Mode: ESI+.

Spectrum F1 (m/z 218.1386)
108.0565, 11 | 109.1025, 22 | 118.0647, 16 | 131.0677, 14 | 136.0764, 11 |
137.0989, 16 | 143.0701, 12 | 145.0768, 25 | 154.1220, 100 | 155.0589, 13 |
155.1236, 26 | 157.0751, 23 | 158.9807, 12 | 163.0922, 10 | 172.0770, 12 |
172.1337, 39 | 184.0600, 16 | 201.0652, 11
Ion formula C10H20NO4+; adduct and structure open. Confidence 0.95. Retention 1.2 min.
Assigned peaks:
172.1337 C9H18NO2+ (loss of CH2O2)
154.1220 C9H16NO+ (loss of CH2O2 + H2O)
143.0701 C7H11O3+ (loss of C3H9NO)
136.0764 C8H10NO+ (loss of C2H10O3)
118.0647 C8H8N+ (loss of C2H12O4)
109.1025 C8H13+ (loss of C2H7NO4)

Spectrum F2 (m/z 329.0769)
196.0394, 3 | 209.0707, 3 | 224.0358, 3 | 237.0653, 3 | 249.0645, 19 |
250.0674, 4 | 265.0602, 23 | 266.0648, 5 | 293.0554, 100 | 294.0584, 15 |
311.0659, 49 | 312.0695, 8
Likely formula C16H12N2O6 ([M+H]+, ion C16H13N2O6+). Confidence 0.98. Retention 1.3 min.
Structure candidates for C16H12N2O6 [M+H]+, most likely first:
0.11 Actinocin, Cc1c2oc3c(C)ccc(C(=O)O)c3nc-2c(C(=O)O)c(N)c1=O
0.89 none of these
Assigned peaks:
311.0659 C16H11N2O5+ (loss of H2O)
293.0554 C16H9N2O4+ (loss of 2 H2O)
265.0602 C15H9N2O3+ (loss of CH2O2 + H2O)
249.0645 C15H9N2O2+ (loss of CH4O4)

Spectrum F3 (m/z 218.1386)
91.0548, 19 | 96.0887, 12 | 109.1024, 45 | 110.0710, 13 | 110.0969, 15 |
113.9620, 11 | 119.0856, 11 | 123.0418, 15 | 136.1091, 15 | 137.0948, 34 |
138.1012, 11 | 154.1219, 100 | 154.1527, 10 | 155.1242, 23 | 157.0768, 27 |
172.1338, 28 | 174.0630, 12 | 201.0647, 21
Ion formula C10H20NO4+; adduct and structure open. Confidence 0.97. Retention 1.2 min.
Assigned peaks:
172.1338 C9H18NO2+ (loss of CH2O2)
154.1219 C9H16NO+ (loss of CH2O2 + H2O)
137.0948 C9H13O+ (loss of CH7NO3)
123.0418 C7H7O2+ (loss of C3H13NO2)
119.0856 C9H11+ (loss of CH9NO4)
110.0969 C7H12N+ (loss of C3H8O4)
109.1024 C8H13+ (loss of C2H7NO4)
91.0548 C7H7+ (loss of C3H13NO4)

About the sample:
Listed for the study as a whole: Homo sapiens, Rattus norvegicus
Instrument: maXis
Preparation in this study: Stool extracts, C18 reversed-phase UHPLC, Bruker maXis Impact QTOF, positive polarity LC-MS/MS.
Material: stool
Method: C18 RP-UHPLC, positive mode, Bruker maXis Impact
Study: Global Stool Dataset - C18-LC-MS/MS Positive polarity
